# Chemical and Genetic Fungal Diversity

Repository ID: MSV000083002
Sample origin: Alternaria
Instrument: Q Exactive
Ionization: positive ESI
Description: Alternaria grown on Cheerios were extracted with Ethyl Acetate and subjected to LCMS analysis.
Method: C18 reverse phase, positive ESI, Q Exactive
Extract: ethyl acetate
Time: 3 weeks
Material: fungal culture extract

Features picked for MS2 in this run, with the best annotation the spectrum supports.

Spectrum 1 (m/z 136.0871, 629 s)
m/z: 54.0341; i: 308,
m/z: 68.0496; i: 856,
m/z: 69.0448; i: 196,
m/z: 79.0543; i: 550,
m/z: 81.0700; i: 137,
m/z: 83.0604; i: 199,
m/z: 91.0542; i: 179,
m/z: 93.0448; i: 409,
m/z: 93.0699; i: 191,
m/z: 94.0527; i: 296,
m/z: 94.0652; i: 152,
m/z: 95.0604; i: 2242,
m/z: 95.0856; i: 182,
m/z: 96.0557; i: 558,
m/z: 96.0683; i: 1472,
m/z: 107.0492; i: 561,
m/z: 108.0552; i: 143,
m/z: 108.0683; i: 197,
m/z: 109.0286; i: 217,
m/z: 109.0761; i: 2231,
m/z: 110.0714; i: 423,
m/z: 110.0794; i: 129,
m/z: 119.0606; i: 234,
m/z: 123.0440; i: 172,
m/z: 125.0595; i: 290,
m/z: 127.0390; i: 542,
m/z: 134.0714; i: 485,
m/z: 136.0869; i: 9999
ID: Composition C7H10N3+; not identified further.
Assigned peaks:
- m/z 54.0341 C3H4N+
- m/z 68.0496 C4H6N+
- m/z 69.0448 C3H5N2+
- m/z 79.0543 C6H7+
- m/z 81.0700 C6H9+
- m/z 83.0604 C4H7N2+
- m/z 93.0448 C5H5N2+
- m/z 94.0527 C5H6N2+•
- m/z 94.0652 C6H8N+
- m/z 95.0604 C5H7N2+
- m/z 96.0557 C4H6N3+
- m/z 109.0761 C6H9N2+
- m/z 110.0714 C5H8N3+
- m/z 119.0606 C7H7N2+
- m/z 136.0869 C7H10N3+ (precursor)

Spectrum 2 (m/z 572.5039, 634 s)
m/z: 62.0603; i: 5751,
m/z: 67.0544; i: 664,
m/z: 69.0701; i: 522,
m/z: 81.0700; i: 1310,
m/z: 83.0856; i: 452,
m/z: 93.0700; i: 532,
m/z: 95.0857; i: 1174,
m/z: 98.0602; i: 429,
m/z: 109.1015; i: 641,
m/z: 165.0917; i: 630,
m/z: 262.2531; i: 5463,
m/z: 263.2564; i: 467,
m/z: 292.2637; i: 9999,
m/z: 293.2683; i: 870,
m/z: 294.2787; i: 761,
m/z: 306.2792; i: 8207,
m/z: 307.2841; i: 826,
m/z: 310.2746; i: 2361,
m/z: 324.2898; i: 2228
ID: Likely formula C37H65NO3 ([M+H]+, ion C37H66NO3+).
Assigned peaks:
- m/z 62.0603 C2H8NO+
- m/z 67.0544 C5H7+
- m/z 69.0701 C5H9+
- m/z 81.0700 C6H9+
- m/z 83.0856 C6H11+
- m/z 93.0700 C7H9+
- m/z 95.0857 C7H11+
- m/z 98.0602 C5H8NO+
- m/z 109.1015 C8H13+
- m/z 165.0917 C10H13O2+
- m/z 262.2531 C18H32N+
- m/z 292.2637 C19H34NO+
- m/z 294.2787 C19H36NO+
- m/z 306.2792 C20H36NO+
- m/z 310.2746 C19H36NO2+
- m/z 324.2898 C20H38NO2+

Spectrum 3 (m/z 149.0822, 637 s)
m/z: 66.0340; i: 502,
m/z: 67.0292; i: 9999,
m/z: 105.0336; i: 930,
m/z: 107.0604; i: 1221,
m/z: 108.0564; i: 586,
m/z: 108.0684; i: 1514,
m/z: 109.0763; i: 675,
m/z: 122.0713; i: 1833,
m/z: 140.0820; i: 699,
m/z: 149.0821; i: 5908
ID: Composition C7H9N4+; not identified further.
Assigned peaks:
- m/z 66.0340 C4H4N+
- m/z 67.0292 C3H3N2+
- m/z 107.0604 C6H7N2+
- m/z 108.0564 C5H6N3+
- m/z 108.0684 C6H8N2+•
- m/z 109.0763 C6H9N2+
- m/z 122.0713 C6H8N3+
- m/z 149.0821 C7H9N4+ (precursor)

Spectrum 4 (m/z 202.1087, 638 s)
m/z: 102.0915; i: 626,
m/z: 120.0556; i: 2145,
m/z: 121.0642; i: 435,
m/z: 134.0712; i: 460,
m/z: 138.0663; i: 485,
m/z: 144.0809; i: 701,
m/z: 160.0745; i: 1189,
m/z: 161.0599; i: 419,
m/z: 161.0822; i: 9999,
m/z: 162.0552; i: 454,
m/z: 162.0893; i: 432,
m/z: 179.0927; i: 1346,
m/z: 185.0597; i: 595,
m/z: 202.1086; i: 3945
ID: Composition C10H12N5+; not identified further.
Assigned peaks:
- m/z 120.0556 C6H6N3+
- m/z 134.0712 C7H8N3+
- m/z 160.0745 C8H8N4+•
- m/z 161.0822 C8H9N4+
- m/z 202.1086 C10H12N5+ (precursor)

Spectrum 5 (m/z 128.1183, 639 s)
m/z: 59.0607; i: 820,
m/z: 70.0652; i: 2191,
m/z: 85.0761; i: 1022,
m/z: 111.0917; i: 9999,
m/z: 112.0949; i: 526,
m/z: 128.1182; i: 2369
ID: Composition C6H14N3+; not identified further.
Assigned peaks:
- m/z 59.0607 C2H7N2+
- m/z 70.0652 C4H8N+
- m/z 85.0761 C4H9N2+
- m/z 111.0917 C6H11N2+
- m/z 128.1182 C6H14N3+ (precursor)
Candidates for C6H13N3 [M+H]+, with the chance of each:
- 2-(2-methyl-4,5-dihydroimidazol-1-yl)ethanamine, CC1=NCCN1CCN, p=10%
- other, p=90%

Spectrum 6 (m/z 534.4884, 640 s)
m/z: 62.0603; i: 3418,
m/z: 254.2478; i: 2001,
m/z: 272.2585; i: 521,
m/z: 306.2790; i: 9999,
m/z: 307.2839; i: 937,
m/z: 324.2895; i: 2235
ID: Likely formula C34H63NO3 ([M+H]+, ion C34H64NO3+). Likely class: Fatty Acyls.
Assigned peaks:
- m/z 62.0603 C2H8NO+
- m/z 254.2478 C16H32NO+
- m/z 272.2585 C16H34NO2+
- m/z 306.2790 C20H36NO+
- m/z 324.2895 C20H38NO2+
Candidates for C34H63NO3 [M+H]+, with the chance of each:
- CCCCCC=CCC=CCCCCCCCC(=O)NCCOC(=O)CCCCCCCCCCCCC (in silico), p=17%
- CCCCCC=CCC=CCCCCCCCC(=O)OCCNC(=O)CCCCCCCCCCCCC (in silico), p=3%
- other, p=80%

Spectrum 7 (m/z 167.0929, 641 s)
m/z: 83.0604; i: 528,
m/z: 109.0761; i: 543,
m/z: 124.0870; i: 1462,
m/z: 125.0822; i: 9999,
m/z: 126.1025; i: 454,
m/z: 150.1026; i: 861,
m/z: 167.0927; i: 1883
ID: Likely formula C7H10N4O ([M+H]+, ion C7H11N4O+). Likely class: Organonitrogen compounds.
Assigned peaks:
- m/z 83.0604 C4H7N2+
- m/z 109.0761 C6H9N2+
- m/z 124.0870 C6H10N3+
- m/z 125.0822 C5H9N4+
- m/z 167.0927 C7H11N4O+ (precursor)
Candidates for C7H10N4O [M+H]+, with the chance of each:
- CC(=O)Nc1nc(C)nc(C)n1 (in silico), p=6%
- CC(=O)Nc1nnc(C)c(C)n1 (in silico), p=5%
- N-[6-(methylamino)pyrimidin-4-yl]acetamide, CNc1cc(NC(C)=O)ncn1, p=4%
- other, p=85%

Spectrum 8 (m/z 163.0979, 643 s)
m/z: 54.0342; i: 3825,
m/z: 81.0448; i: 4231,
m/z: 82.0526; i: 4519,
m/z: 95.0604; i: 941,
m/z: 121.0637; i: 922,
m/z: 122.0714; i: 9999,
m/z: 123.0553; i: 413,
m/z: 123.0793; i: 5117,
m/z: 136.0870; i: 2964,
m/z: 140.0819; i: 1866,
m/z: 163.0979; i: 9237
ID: Composition C8H11N4+; not identified further.
Assigned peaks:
- m/z 54.0342 C3H4N+
- m/z 81.0448 C4H5N2+
- m/z 95.0604 C5H7N2+
- m/z 122.0714 C6H8N3+
- m/z 123.0793 C6H9N3+•
- m/z 136.0870 C7H10N3+
- m/z 163.0979 C8H11N4+ (precursor)

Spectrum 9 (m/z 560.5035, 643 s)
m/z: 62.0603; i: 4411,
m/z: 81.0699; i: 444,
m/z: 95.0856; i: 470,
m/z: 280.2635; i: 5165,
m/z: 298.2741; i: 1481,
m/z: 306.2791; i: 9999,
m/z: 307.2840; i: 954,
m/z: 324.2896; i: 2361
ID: Ion formula probably C36H66NO3+.
Assigned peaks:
- m/z 62.0603 C2H8NO+
- m/z 81.0699 C6H9+
- m/z 95.0856 C7H11+
- m/z 280.2635 C18H34NO+
- m/z 298.2741 C18H36NO2+
- m/z 306.2791 C20H36NO+
- m/z 324.2896 C20H38NO2+

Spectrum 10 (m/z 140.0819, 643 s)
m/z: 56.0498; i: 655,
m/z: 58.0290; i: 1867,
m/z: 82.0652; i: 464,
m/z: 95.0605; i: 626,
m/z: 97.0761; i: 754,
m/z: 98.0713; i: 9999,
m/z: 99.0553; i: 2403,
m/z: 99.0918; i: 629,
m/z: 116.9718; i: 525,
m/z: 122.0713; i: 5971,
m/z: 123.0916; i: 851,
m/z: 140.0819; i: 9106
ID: Composition C6H10N3O+; not identified further.
Assigned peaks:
- m/z 56.0498 C3H6N+
- m/z 58.0290 C2H4NO+
- m/z 82.0652 C5H8N+
- m/z 95.0605 C5H7N2+
- m/z 97.0761 C5H9N2+
- m/z 98.0713 C4H8N3+
- m/z 99.0553 C4H7N2O+
- m/z 122.0713 C6H8N3+
- m/z 140.0819 C6H10N3O+ (precursor)

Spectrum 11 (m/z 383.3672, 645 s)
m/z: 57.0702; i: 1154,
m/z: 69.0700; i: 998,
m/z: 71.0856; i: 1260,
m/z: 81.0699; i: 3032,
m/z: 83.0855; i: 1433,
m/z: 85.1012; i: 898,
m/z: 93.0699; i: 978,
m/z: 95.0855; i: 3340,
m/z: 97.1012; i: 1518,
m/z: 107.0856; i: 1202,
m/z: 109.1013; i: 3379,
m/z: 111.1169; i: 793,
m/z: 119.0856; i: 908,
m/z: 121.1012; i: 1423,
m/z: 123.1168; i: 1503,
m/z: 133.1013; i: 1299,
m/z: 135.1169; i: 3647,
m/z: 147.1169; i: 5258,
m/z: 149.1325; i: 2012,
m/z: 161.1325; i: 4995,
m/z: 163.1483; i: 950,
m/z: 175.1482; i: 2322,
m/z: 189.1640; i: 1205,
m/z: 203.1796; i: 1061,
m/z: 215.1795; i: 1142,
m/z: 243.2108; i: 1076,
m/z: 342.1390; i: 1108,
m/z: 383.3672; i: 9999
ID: Composition C28H47+; not identified further. Likely class: Steroids and steroid derivatives.
Assigned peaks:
- m/z 57.0702 C4H9+
- m/z 69.0700 C5H9+
- m/z 71.0856 C5H11+
- m/z 81.0699 C6H9+
- m/z 83.0855 C6H11+
- m/z 85.1012 C6H13+
- m/z 93.0699 C7H9+
- m/z 95.0855 C7H11+
- m/z 97.1012 C7H13+
- m/z 107.0856 C8H11+
- m/z 109.1013 C8H13+
- m/z 111.1169 C8H15+
- m/z 119.0856 C9H11+
- m/z 121.1012 C9H13+
- m/z 123.1168 C9H15+
- m/z 133.1013 C10H13+
- m/z 135.1169 C10H15+
- m/z 147.1169 C11H15+
- m/z 149.1325 C11H17+
- m/z 161.1325 C12H17+
- m/z 163.1483 C12H19+
- m/z 175.1482 C13H19+
- m/z 189.1640 C14H21+
- m/z 203.1796 C15H23+
- m/z 215.1795 C16H23+
- m/z 243.2108 C18H27+
- m/z 383.3672 C28H47+ (precursor)
Candidates, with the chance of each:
- Campesterol, CC(C)C(C)CCC(C)C1CCC2C3CC=C4CC(O)CCC4(C)C3CCC12C as [M+H-H2O]+, p=26%
- 6alpha-hydroxycampestanol, CC(C)C(C)CCC(C)C1CCC2C3CC(O)C4CC(O)CCC4(C)C3CCC12C as [M+H-2H2O]+, p=4%
- other, p=70%

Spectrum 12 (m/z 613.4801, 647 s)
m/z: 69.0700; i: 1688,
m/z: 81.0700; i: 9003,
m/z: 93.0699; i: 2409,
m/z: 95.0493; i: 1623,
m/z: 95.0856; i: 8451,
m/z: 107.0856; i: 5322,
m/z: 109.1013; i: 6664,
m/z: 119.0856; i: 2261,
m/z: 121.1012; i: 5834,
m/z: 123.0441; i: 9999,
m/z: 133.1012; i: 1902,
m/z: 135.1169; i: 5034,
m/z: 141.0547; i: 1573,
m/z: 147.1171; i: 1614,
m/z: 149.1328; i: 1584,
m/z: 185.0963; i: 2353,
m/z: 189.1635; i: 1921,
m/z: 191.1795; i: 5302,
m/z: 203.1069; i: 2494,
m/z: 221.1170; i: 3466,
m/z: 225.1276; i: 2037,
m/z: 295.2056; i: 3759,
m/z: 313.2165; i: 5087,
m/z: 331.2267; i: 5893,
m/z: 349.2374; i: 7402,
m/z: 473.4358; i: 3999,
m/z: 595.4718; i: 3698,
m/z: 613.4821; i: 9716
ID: Composition C37H66NaO5+; not identified further. Another ion of the same compound would help confirm this.
Assigned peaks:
- m/z 69.0700 C5H9+
- m/z 81.0700 C6H9+
- m/z 93.0699 C7H9+
- m/z 95.0493 C6H7O+
- m/z 95.0856 C7H11+
- m/z 107.0856 C8H11+
- m/z 109.1013 C8H13+
- m/z 119.0856 C9H11+
- m/z 121.1012 C9H13+
- m/z 123.0441 C7H7O2+
- m/z 133.1012 C10H13+
- m/z 135.1169 C10H15+
- m/z 141.0547 C7H9O3+
- m/z 147.1171 C11H15+
- m/z 149.1328 C11H17+
- m/z 185.0963 C13H13O+
- m/z 189.1635 C14H21+
- m/z 191.1795 C14H23+
- m/z 203.1069 C13H15O2+
- m/z 221.1170 C13H17O3+
- m/z 225.1276 C16H17O+
- m/z 295.2056 C21H27O+
- m/z 313.2165 C21H29O2+
- m/z 331.2267 C21H31O3+
- m/z 349.2374 C21H33O4+
- m/z 473.4358 C32H57O2+
- m/z 595.4718 C37H64NaO4+
- m/z 613.4821 C37H66NaO5+ (precursor)
